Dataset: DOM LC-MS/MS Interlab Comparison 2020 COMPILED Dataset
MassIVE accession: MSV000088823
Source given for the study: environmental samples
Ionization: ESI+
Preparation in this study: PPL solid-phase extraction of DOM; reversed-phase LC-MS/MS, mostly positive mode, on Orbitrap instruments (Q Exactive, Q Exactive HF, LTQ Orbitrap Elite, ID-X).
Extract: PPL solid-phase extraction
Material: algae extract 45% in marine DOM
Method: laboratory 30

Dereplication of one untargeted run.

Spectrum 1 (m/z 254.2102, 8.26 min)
55.0543 5 C4H7+ loss of C11H21NO2
57.0699 10 C4H9+ loss of C11H19NO2
67.0540 12 C5H7+ loss of C10H21NO2
69.0696 17 C5H9+ loss of C10H19NO2
71.0852 7 C5H11+ loss of C10H17NO2
81.0695 16 C6H9+ loss of C9H19NO2
83.0851 15 C6H11+ loss of C9H17NO2
85.1007 6 C6H13+ loss of C9H15NO2
93.0694 7 C7H9+ loss of C8H19NO2
95.0850 28 C7H11+ loss of C8H17NO2
97.0642 4 C6H9O+ loss of C9H19NO
97.1007 10 C7H13+ loss of C8H15NO2
107.0850 9 C8H11+ loss of C7H17NO2
109.1006 24 C8H13+ loss of C7H15NO2
110.0956 4 C7H12N+ loss of C8H16O2
111.0798 4 C7H11O+ loss of C8H17NO
111.1162 6 C8H15+ loss of C7H13NO2
114.0908 4 C6H12NO+ loss of C9H16O
121.1005 15 C9H13+ loss of C6H15NO2
123.1161 5 C9H15+ loss of C6H13NO2
124.1115 6 C8H14N+ loss of C7H14O2
135.1161 15 C10H15+ loss of C5H13NO2
138.1270 12 C9H16N+ loss of C6H12O2
149.1319 5 C11H17+ loss of C4H11NO2
152.1425 14 C10H18N+ loss of C5H10O2
166.1581 11 C11H20N+ loss of C4H8O2
191.1784 12 C14H23+ loss of CH5NO2
194.1529 68 C12H20NO+ loss of C3H8O
198.0799 4
208.2049 33 C14H26N+ loss of CH2O2
209.1888 8 C14H25O+ loss of CH3NO
218.1889 5 C15H24N+ loss of 2 H2O
222.1477 6
226.2153 9 C14H28NO+ loss of CO
236.1997 6 C15H26NO+ loss of H2O
254.2102 100 precursor
Annotation: The ion is C15H28NO2+. Confidence 0.97.

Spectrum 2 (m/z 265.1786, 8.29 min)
67.0541 13 C5H7+ loss of C11H18O3
69.0696 19 C5H9+ loss of C11H16O3
81.0694 26 C6H9+ loss of C10H16O3
93.0694 16 C7H9+ loss of C9H16O3
95.0486 15 C6H7O+ loss of C10H18O2
95.0850 29 C7H11+ loss of C9H14O3
107.0849 26 C8H11+ loss of C8H14O3
109.0642 14 C7H9O+ loss of C9H16O2
109.1006 32 C8H13+ loss of C8H12O3
111.0435 18 C6H7O2+ loss of C10H18O
119.0848 16 C9H11+ loss of C7H14O3
121.1005 21 C9H13+ loss of C7H12O3
123.0797 15 C8H11O+ loss of C8H14O2
131.0848 14 C10H11+ loss of C6H14O3
133.1005 15 C10H13+ loss of C6H12O3
135.0798 20 C9H11O+ loss of C7H14O2
137.0954 17 C9H13O+ loss of C7H12O2
145.1005 21 C11H13+ loss of C5H12O3
147.1160 13 C11H15+ loss of C5H10O3
149.0953 15 C10H13O+ loss of C6H12O2
159.1159 24 C12H15+ loss of C4H10O3
163.1109 16 C11H15O+ loss of C5H10O2
177.1265 14 C12H17O+ loss of C4H8O2
187.1109 19 C13H15O+ loss of C3H10O2
187.1471 16 C14H19+ loss of C2H6O3
191.1058 16 C12H15O2+ loss of C4H10O
205.1212 35 C13H17O2+ loss of C3H8O
219.1367 26 C14H19O2+ loss of C2H6O
219.1725 21 C15H23O+ loss of CH2O2
223.1117 16
229.1574 22 C16H21O+ loss of 2 H2O
233.1160 17
233.1522 12 C15H21O2+ loss of CH4O
247.1317 67
247.1681 72 C16H23O2+ loss of H2O
265.1787 100 precursor
Annotation: The ion is C16H25O3+. Confidence 0.99.

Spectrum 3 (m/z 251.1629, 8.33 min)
81.0695 25 C6H9+ loss of C9H14O3
85.0643 12 C5H9O+ loss of C10H14O2
93.0694 12 C7H9+ loss of C8H14O3
95.0486 40 C6H7O+ loss of C9H16O2
95.0850 23 C7H11+ loss of C8H12O3
99.0436 14 C5H7O2+ loss of C10H16O
107.0849 17 C8H11+ loss of C7H12O3
109.0643 18 C7H9O+ loss of C8H14O2
109.1006 17 C8H13+ loss of C7H10O3
121.1005 15 C9H13+ loss of C6H10O3
123.0797 15 C8H11O+ loss of C7H12O2
123.1160 10 C9H15+ loss of C6H8O3
131.0849 11 C10H11+ loss of C5H12O3
133.1005 12 C10H13+ loss of C5H10O3
135.0797 11 C9H11O+ loss of C6H12O2
135.1162 11 C10H15+ loss of C5H8O3
145.1005 12 C11H13+ loss of C4H10O3
149.0953 12 C10H13O+ loss of C5H10O2
151.0746 19 C9H11O2+ loss of C6H12O
152.0611 11
153.0690 37 C12H9+ loss of C3H14O3
159.0796 28
159.1159 13 C12H15+ loss of C3H8O3
173.1315 13 C13H17+ loss of C2H6O3
175.0144 12
177.0901 41 C11H13O2+ loss of C4H10O
177.1260 11 C12H17O+ loss of C3H6O2
191.1056 15 C12H15O2+ loss of C3H8O
191.1421 22 C13H19O+ loss of C2H4O2
201.0899 28
205.1577 16 C14H21O+ loss of CH2O2
219.1006 17
219.1365 19 C14H19O2+ loss of CH4O
233.0349 27
233.1524 26 C15H21O2+ loss of H2O
251.1624 100 precursor
Annotation: The ion is C15H23O3+. Confidence 1.00.

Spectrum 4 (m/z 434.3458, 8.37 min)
57.0335 4 C3H5O+
73.0280 5 C3H5O2+
75.0437 23 C3H7O2+
85.0279 7 C4H5O2+
106.0857 8 C4H12NO2+
132.0649 4 C5H10NO3+
222.9802 13
270.2778 7 C17H36NO+ loss of C6H12O5
288.2882 100 C17H38NO2+ loss of C6H10O4
301.8980 5
302.9012 10
303.8961 33
434.3454 64 precursor
Annotation: The ion is C23H48NO6+. Confidence 0.96.

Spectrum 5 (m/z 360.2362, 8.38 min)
67.0541 5 C5H7+
69.0695 6 C5H9+
81.0695 13 C6H9+
93.0694 15 C7H9+
95.0850 8 C7H11+
107.0848 5 C8H11+
111.0434 15 C6H7O2+
115.0383 8 C5H7O3+
119.0852 5 C9H11+
121.1003 6 C9H13+
131.0850 6 C10H11+
133.0643 4 C9H9O+
133.1009 7 C10H13+
135.0799 6 C9H11O+
135.1161 9 C10H15+
137.0592 6 C8H9O2+
137.0955 5 C9H13O+
139.0749 5 C8H11O2+
153.0903 10 C9H13O2+
165.0903 5 C10H13O2+ loss of C8H21NO4
167.1054 8 C10H15O2+ loss of C8H19NO4
171.1159 6 C13H15+ loss of C5H19NO6
173.1315 25 C13H17+ loss of C5H17NO6
187.1469 8 C14H19+ loss of C4H15NO6
197.1314 11 C15H17+ loss of C3H17NO6
215.1418 39 C15H19O+ loss of C3H15NO5
233.1522 100 C15H21O2+ loss of C3H13NO4
235.1675 5 C15H23O2+ loss of C3H11NO4
243.1366 12 C16H19O2+ loss of C2H15NO4
247.1679 29 C16H23O2+ loss of C2H11NO4
261.1471 27 C16H21O3+ loss of C2H13NO3
265.1783 8 C16H25O3+ loss of C2H9NO3
279.1576 35 C16H23O4+ loss of C2H11NO2
293.1736 17 C17H25O4+ loss of CH9NO2
307.2252 6
311.1836 27 C17H27O5+ loss of CH7NO
Annotation: The ion is C18H34NO6+. Confidence 1.00.

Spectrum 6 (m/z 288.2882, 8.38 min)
57.0699 9 C4H9+
69.0695 1 C5H9+
70.0648 2
71.0852 9 C5H11+
81.0694 2 C6H9+
83.0850 2 C6H11+
85.1007 5 C6H13+
88.0752 7
95.0850 3 C7H11+ loss of C10H27NO2
97.1006 1 C7H13+ loss of C10H25NO2
99.0800 1 C6H11O+ loss of C11H27NO
101.0227 1
101.0593 3 C5H9O2+ loss of C12H29N
106.0857 25
107.0849 1 C8H11+ loss of C9H27NO2
109.1005 2 C8H13+ loss of C9H25NO2
111.0798 2 C7H11O+ loss of C10H27NO
113.0588 1
119.0850 2
121.1005 2 C9H13+ loss of C8H25NO2
123.1162 1 C9H15+ loss of C8H23NO2
129.0540 3
133.1007 1
137.0954 1
160.1193 1
175.1473 2
193.1575 1
207.1733 2
211.1680 4
221.1526 3
225.1099 1
235.1680 2
238.1866 2
239.1628 13
253.1790 2
288.2882 100 precursor
Annotation: The ion is C17H38NO2+. Confidence 0.99.

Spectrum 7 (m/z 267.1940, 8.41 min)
57.0335 11 C3H5O+
67.0540 11 C5H7+
69.0695 12 C5H9+ loss of C11H18O3
71.0488 10 C4H7O+ loss of C12H20O2
79.0537 8 C6H7+ loss of C10H20O3
81.0694 17 C6H9+ loss of C10H18O3
83.0851 9 C6H11+ loss of C10H16O3
85.0643 10 C5H9O+ loss of C11H18O2
93.0693 17 C7H9+ loss of C9H18O3
95.0486 11 C6H7O+ loss of C10H20O2
95.0850 23 C7H11+ loss of C9H16O3
97.0643 10 C6H9O+ loss of C10H18O2
105.0694 8 C8H9+ loss of C8H18O3
107.0849 18 C8H11+ loss of C8H16O3
109.0642 25 C7H9O+ loss of C9H18O2
109.1006 15 C8H13+ loss of C8H14O3
111.0799 10 C7H11O+ loss of C9H16O2
119.0848 11 C9H11+ loss of C7H16O3
121.1005 16 C9H13+ loss of C7H14O3
123.0797 10 C8H11O+ loss of C8H16O2
123.1161 6 C9H15+ loss of C7H12O3
133.1005 14 C10H13+ loss of C6H14O3
135.1161 9 C10H15+ loss of C6H12O3
137.0954 6 C9H13O+ loss of C7H14O2
147.1161 12 C11H15+ loss of C5H12O3
161.1315 8 C12H17+ loss of C4H10O3
171.1160 6 C13H15+ loss of C3H12O3
189.1264 10 C13H17O+ loss of C3H10O2
193.1578 9 C13H21O+ loss of C3H6O2
207.1366 17 C13H19O2+ loss of C3H8O
231.1732 6 C16H23O+ loss of 2 H2O
235.1313 11
239.1987 6 C15H27O2+ loss of CO
249.1473 10
249.1836 77 C16H25O2+ loss of H2O
267.1943 100 precursor
Annotation: The ion is C16H27O3+. Confidence 1.00.
Structure candidates for C16H26O3 [M+H]+, most likely first: COC(=O)C=C(C)CCC=C(C)CCC1OC1(C)C, p=0.08; something else, p=0.92

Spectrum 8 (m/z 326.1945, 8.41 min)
97.1006 7 C7H13+
115.0383 13 C5H7O3+
138.0542 13 C7H8NO2+ loss of C10H20O3
143.1059 23 C8H15O2+ loss of C9H13NO3
155.0695 4 C8H11O3+ loss of C9H17NO2
166.0490 83 C8H8NO3+ loss of C9H20O2
189.0903 5
198.0751 20 C9H12NO4+ loss of C8H16O
207.1004 24 C12H15O3+ loss of C5H13NO2
210.1113 15 C11H16NO3+ loss of C6H12O2
231.1368 18 C15H19O2+ loss of C2H9NO3
238.1060 44 C12H16NO4+ loss of C5H12O
249.1474 6 C15H21O3+ loss of C2H7NO2
270.1321 100 C13H20NO5+ loss of C4H8
291.1577 80 C17H23O4+ loss of H2O + NH3
291.1915 4
309.1677 6 C17H25O5+ loss of NH3
326.1969 6 precursor
Annotation: The ion is C17H28NO5+. Confidence 0.99.

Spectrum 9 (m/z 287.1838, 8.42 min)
67.0540 10 C5H7+
69.0696 5 C5H9+
79.0538 6 C6H7+
81.0694 31 C6H9+
83.0486 8 C5H7O+
85.0643 5 C5H9O+
91.0537 4 C7H7+ loss of C8H20O5
93.0694 11 C7H9+ loss of C8H18O5
95.0850 22 C7H11+ loss of C8H16O5
97.0642 6 C6H9O+ loss of C9H18O4
99.0799 9 C6H11O+ loss of C9H16O4
109.1006 5 C8H13+ loss of C7H14O5
111.0434 10 C6H7O2+ loss of C9H20O3
111.0798 7 C7H11O+ loss of C8H16O4
117.0691 5 C9H9+ loss of C6H18O5
121.1005 6 C9H13+ loss of C6H14O5
125.0590 25 C7H9O2+ loss of C8H18O3
131.0847 4 C10H11+ loss of C5H16O5
133.1004 9 C10H13+ loss of C5H14O5
135.1161 23 C10H15+ loss of C5H12O5
149.0589 7 C9H9O2+ loss of C6H18O3
149.1317 14 C11H17+ loss of C4H10O5
159.1159 45 C12H15+ loss of C3H12O5
161.1316 5 C12H17+ loss of C3H10O5
177.1264 100 C12H17O+ loss of C3H10O4
179.1420 5 C12H19O+ loss of C3H8O4
181.1576 15 C12H21O+ loss of C3H6O4
205.1212 15 C13H17O2+ loss of C2H10O3
209.1524 66 C13H21O2+ loss of C2H6O3
223.1311 6 C13H19O3+ loss of C2H8O2
237.1472 16 C14H21O3+ loss of CH6O2
255.1575 37 C14H23O4+ loss of CH4O
Annotation: Likely formula C15H26O5 ([M+H]+, ion C15H27O5+). Confidence 0.96.

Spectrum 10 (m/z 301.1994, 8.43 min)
67.0540 16 C5H7+
69.0696 7 C5H9+
81.0695 22 C6H9+
83.0850 6 C6H11+
84.9592 14
93.0694 10 C7H9+
95.0850 28 C7H11+
97.0643 13 C6H9O+
107.0849 14 C8H11+ loss of C8H18O5
109.1007 18 C8H13+ loss of C8H16O5
111.0435 7 C6H7O2+ loss of C10H22O3
113.0591 11 C6H9O2+ loss of C10H20O3
119.0849 8 C9H11+ loss of C7H18O5
121.1005 26 C9H13+ loss of C7H16O5
123.0796 8 C8H11O+ loss of C8H18O4
125.0590 12 C7H9O2+ loss of C9H20O3
131.0848 11 C10H11+ loss of C6H18O5
133.1006 6 C10H13+ loss of C6H16O5
135.0797 8 C9H11O+ loss of C7H18O4
137.0952 7 C9H13O+ loss of C7H16O4
145.1004 8 C11H13+ loss of C5H16O5
149.0954 9 C10H13O+ loss of C6H16O4
163.1472 11 C12H19+ loss of C4H10O5
167.1057 9 C10H15O2+ loss of C6H14O3
181.1577 40 C12H21O+ loss of C4H8O4
187.1471 41 C14H19+ loss of C2H10O5
189.1627 9 C14H21+ loss of C2H8O5
197.1315 10 C15H17+ loss of CH12O5
205.1577 25 C14H21O+ loss of C2H8O4
215.1419 10 C15H19O+ loss of CH10O4
223.1679 32 C14H23O2+ loss of C2H6O3
233.1523 19 C15H21O2+ loss of CH8O3
237.1836 21 C15H25O2+ loss of CH2O2 + H2O
241.1774 9
251.1628 52 C15H23O3+ loss of CH6O2
269.1735 100 C15H25O4+ loss of CH4O
Annotation: Likely formula C16H28O5 ([M+H]+, ion C16H29O5+). Confidence 1.00.

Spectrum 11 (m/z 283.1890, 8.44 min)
67.0540 24 C5H7+
69.0696 22 C5H9+
81.0695 43 C6H9+
93.0694 29 C7H9+ loss of C9H18O4
95.0850 48 C7H11+ loss of C9H16O4
97.0643 30 C6H9O+ loss of C10H18O3
107.0849 28 C8H11+ loss of C8H16O4
109.1006 37 C8H13+ loss of C8H14O4
111.0434 41 C6H7O2+ loss of C10H20O2
113.0591 28 C6H9O2+ loss of C10H18O2
119.0848 17 C9H11+ loss of C7H16O4
121.1004 57 C9H13+ loss of C7H14O4
123.0798 18 C8H11O+ loss of C8H16O3
123.1160 15 C9H15+ loss of C7H12O4
125.0590 26 C7H9O2+ loss of C9H18O2
131.0850 28 C10H11+ loss of C6H16O4
133.1005 16 C10H13+ loss of C6H14O4
135.0797 16 C9H11O+ loss of C7H16O3
135.1160 17 C10H15+ loss of C6H12O4
137.0954 15 C9H13O+ loss of C7H14O3
139.0744 16 C8H11O2+ loss of C8H16O2
145.1006 18 C11H13+ loss of C5H14O4
149.0954 21 C10H13O+ loss of C6H14O3
163.1472 21 C12H19+ loss of C4H8O4
167.1058 27 C10H15O2+ loss of C6H12O2
181.1577 100 C12H21O+ loss of C4H6O3
187.1472 36 C14H19+ loss of C2H8O4
205.1576 27 C14H21O+ loss of C2H6O3
215.1417 19 C15H19O+ loss of CH8O3
223.1675 44 C14H23O2+ loss of C2H4O2
233.1523 34 C15H21O2+ loss of CH6O2
237.1836 18 C15H25O2+ loss of CH2O2
247.1682 20 C16H23O2+ loss of 2 H2O
251.1628 89 C15H23O3+ loss of CH4O
265.1786 37 C16H25O3+ loss of H2O
269.1732 99 C15H25O4+ loss of CH2
Annotation: The ion is C16H27O4+. Confidence 0.97.

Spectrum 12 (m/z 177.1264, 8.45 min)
58.0650 1
67.0540 2 C5H7+ loss of C7H10O
69.0696 1 C5H9+ loss of C7H8O
79.0538 4 C6H7+ loss of C6H10O
81.0694 8 C6H9+ loss of C6H8O
83.0488 1 C5H7O+ loss of C7H10
83.0852 1 C6H11+ loss of C6H6O
91.0537 4 C7H7+ loss of C5H10O
93.0694 8 C7H9+ loss of C5H8O
95.0485 1 C6H7O+ loss of C6H10
95.0850 2 C7H11+ loss of C5H6O
97.0642 3 C6H9O+ loss of C6H8
99.0799 2 C6H11O+ loss of C6H6
105.0693 4 C8H9+ loss of C4H8O
107.0849 5 C8H11+ loss of C4H6O
109.0642 1 C7H9O+ loss of C5H8
117.0692 3 C9H9+ loss of C3H8O
119.0485 3 C8H7O+ loss of C4H10
119.0847 2 C9H11+ loss of C3H6O
121.0641 2 C8H9O+ loss of C4H8
121.1004 5 C9H13+ loss of C3H4O
131.0848 5 C10H11+ loss of C2H6O
133.1004 8 C10H13+ loss of C2H4O
135.0798 2 C9H11O+ loss of C3H6
135.1161 4 C10H15+ loss of C2H2O
149.0226 13
149.0955 2 C10H13O+ loss of C2H4
149.1317 3 C11H17+ loss of CO
159.0801 1
159.1159 15 C12H15+ loss of H2O
162.1028 1
177.1264 100 precursor
Annotation: The ion is C12H17O+. Confidence 1.00. Possibly an in-source product of 9.

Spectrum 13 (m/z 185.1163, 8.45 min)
55.0179 5 C3H3O+ loss of C7H14O2
55.0543 53 C4H7+ loss of C6H10O3
67.0540 13 C5H7+ loss of C5H10O3
69.0332 7 C4H5O+ loss of C6H12O2
69.0696 10 C5H9+ loss of C5H8O3
79.0538 17 C6H7+ loss of C4H10O3
81.0694 13 C6H9+ loss of C4H8O3
83.0487 4 C5H7O+ loss of C5H10O2
83.0850 45 C6H11+ loss of C4H6O3
93.0694 9 C7H9+ loss of C3H8O3
97.1007 100 C7H13+ loss of C3H4O3
107.0849 31 C8H11+ loss of C2H6O3
125.0954 47 C8H13O+ loss of C2H4O2
135.0797 7 C9H11O+ loss of CH6O2
Annotation: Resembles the [M+H-H2O]+ spectrum of Azelaic acid (O=C(O)CCCCCCCC(=O)O, m/z 171.1016); the precursor differs by +CH2. (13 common, 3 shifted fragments) Ion formula C10H17O3+. Reads as one more CH2 (methylated form or homolog). The link is tentative.

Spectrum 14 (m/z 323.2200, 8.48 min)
57.0335 5 C3H5O+
81.0694 13 C6H9+
93.0693 6 C7H9+
95.0849 6 C7H11+
105.0694 7 C8H9+
107.0850 7 C8H11+
109.0642 11 C7H9O+
119.0849 23 C9H11+
121.1005 5 C9H13+
131.0848 6 C10H11+ loss of C9H20O4
133.1005 12 C10H13+ loss of C9H18O4
137.0956 4 C9H13O+ loss of C10H18O3
143.0849 4 C11H11+ loss of C8H20O4
145.1004 5 C11H13+ loss of C8H18O4
149.0952 4 C10H13O+ loss of C9H18O3
155.1057 6 C9H15O2+ loss of C10H16O2
161.0952 17 C11H13O+ loss of C8H18O3
173.1316 9 C13H17+ loss of C6H14O4
175.1110 6 C12H15O+ loss of C7H16O3
179.1057 5 C11H15O2+ loss of C8H16O2
183.1159 5
201.1265 4
219.1368 6 C14H19O2+ loss of C5H12O2
245.1886 15 C17H25O+ loss of C2H6O3
255.1732 8 C18H23O+ loss of CH8O3
263.1627 4 C16H23O3+ loss of C3H8O
263.1992 7 C17H27O2+ loss of C2H4O2
273.1834 100 C18H25O2+ loss of CH6O2
291.1934 22 C18H27O3+ loss of CH4O
305.2096 8 C19H29O3+ loss of H2O
323.2195 5 precursor
Annotation: The ion is C19H31O4+. Confidence 0.99.

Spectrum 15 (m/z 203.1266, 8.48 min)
55.0543 15 C4H7+ loss of C6H12O4
67.0540 7 C5H7+ loss of C5H12O4
69.0332 6 C4H5O+ loss of C6H14O3
79.0538 5 C6H7+ loss of C4H12O4
81.0694 5 C6H9+ loss of C4H10O4
83.0851 22 C6H11+ loss of C4H8O4
93.0694 7 C7H9+ loss of C3H10O4
97.1007 77 C7H13+ loss of C3H6O4
107.0849 26 C8H11+ loss of C2H8O4
125.0954 100 C8H13O+ loss of C2H6O3
135.0797 18 C9H11O+ loss of CH8O3
153.0902 15 C9H13O2+ loss of CH6O2
157.1214 6 C9H17O2+ loss of CH2O2
203.1262 30 precursor
Annotation: The ion is C10H19O4+. Possibly formed in the source. Confidence 1.00.

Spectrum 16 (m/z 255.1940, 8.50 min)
67.0540 13 C5H7+ loss of C10H20O3
69.0696 19 C5H9+ loss of C10H18O3
81.0695 19 C6H9+ loss of C9H18O3
83.0851 16 C6H11+ loss of C9H16O3
85.0643 13 C5H9O+ loss of C10H18O2
93.0694 15 C7H9+ loss of C8H18O3
95.0850 37 C7H11+ loss of C8H16O3
99.0799 7 C6H11O+ loss of C9H16O2
107.0849 31 C8H11+ loss of C7H16O3
109.1006 50 C8H13+ loss of C7H14O3
111.0434 43 C6H7O2+ loss of C9H20O
111.0798 14 C7H11O+ loss of C8H16O2
113.0590 15 C6H9O2+ loss of C9H18O
113.0954 10 C7H13O+ loss of C8H14O2
121.1005 31 C9H13+ loss of C6H14O3
123.1161 10 C9H15+ loss of C6H12O3
133.1005 9 C10H13+ loss of C5H14O3
135.1161 33 C10H15+ loss of C5H12O3
137.0955 18 C9H13O+ loss of C6H14O2
139.0747 39 C8H11O2+ loss of C7H16O
149.1317 15 C11H17+ loss of C4H10O3
151.1110 15 C10H15O+ loss of C5H12O2
159.1160 38 C12H15+ loss of C3H12O3
161.1317 24 C12H17+ loss of C3H10O3
163.1471 8 C12H19+ loss of C3H8O3
175.1471 12 C13H19+ loss of C2H8O3
177.1264 66 C12H17O+ loss of C3H10O2
177.1625 24 C13H21+ loss of C2H6O3
179.1421 27 C12H19O+ loss of C3H8O2
191.1784 70 C14H23+ loss of CH2O2 + H2O
201.1625 10 C15H21+ loss of 3 H2O
205.1212 18
209.1526 13 C13H21O2+ loss of C2H6O
219.1732 41 C15H23O+ loss of 2 H2O
223.1316 27
237.1835 100 C15H25O2+ loss of H2O
Annotation: The ion is C15H27O3+. Confidence 1.00.

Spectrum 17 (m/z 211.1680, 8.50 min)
55.0543 15 C4H7+ loss of C9H16O2
57.0335 100 C3H5O+ loss of C10H18O
67.0540 29 C5H7+ loss of C8H16O2
69.0696 35 C5H9+ loss of C8H14O2
71.0488 13 C4H7O+ loss of C9H16O
79.0539 18 C6H7+ loss of C7H16O2
81.0695 81 C6H9+ loss of C7H14O2
83.0851 31 C6H11+ loss of C7H12O2
85.0643 35 C5H9O+ loss of C8H14O
91.0537 14 C7H7+ loss of C6H16O2
93.0694 45 C7H9+ loss of C6H14O2
95.0850 84 C7H11+ loss of C6H12O2
97.0643 19 C6H9O+ loss of C7H14O
97.1007 17 C7H13+ loss of C6H10O2
105.0694 29 C8H9+ loss of C5H14O2
107.0850 28 C8H11+ loss of C5H12O2
109.1006 41 C8H13+ loss of C5H10O2
111.0798 12 C7H11O+ loss of C6H12O
115.0384 26
119.0848 46
121.1005 64 C9H13+ loss of C4H10O2
123.0798 11 C8H11O+ loss of C5H12O
123.1161 17 C9H15+ loss of C4H8O2
133.1005 37 C10H13+ loss of C3H10O2
135.1161 58 C10H15+ loss of C3H8O2
137.0955 21 C9H13O+ loss of C4H10O
137.1318 15 C10H17+ loss of C3H6O2
147.1159 15 C11H15+ loss of C2H8O2
151.1108 12 C10H15O+ loss of C3H8O
151.1477 12 C11H19+ loss of C2H4O2
155.1057 15 C9H15O2+ loss of C4H8
161.1318 40 C12H17+ loss of CH6O2
175.1472 35 C13H19+ loss of 2 H2O
179.1058 76
179.1422 29 C12H19O+ loss of CH4O
211.1677 72 precursor
Annotation: The ion is C13H23O2+. Confidence 1.00.

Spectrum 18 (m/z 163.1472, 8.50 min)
55.0542 3 C4H7+ loss of C8H12
67.0540 7 C5H7+ loss of C7H12
69.0696 9 C5H9+ loss of C7H10
79.0538 13 C6H7+ loss of C6H12
81.0694 28 C6H9+ loss of C6H10
83.0851 7 C6H11+ loss of C6H8
91.0537 2 C7H7+ loss of C5H12
93.0694 29 C7H9+ loss of C5H10
95.0850 29 C7H11+ loss of C5H8
105.0329 3
107.0849 52 C8H11+ loss of C4H8
121.1005 48 C9H13+ loss of C3H6
135.1161 11 C10H15+ loss of C2H4
145.1005 2
163.1472 100 precursor
Annotation: The ion is C12H19+. Possibly formed in the source. Confidence 1.00.
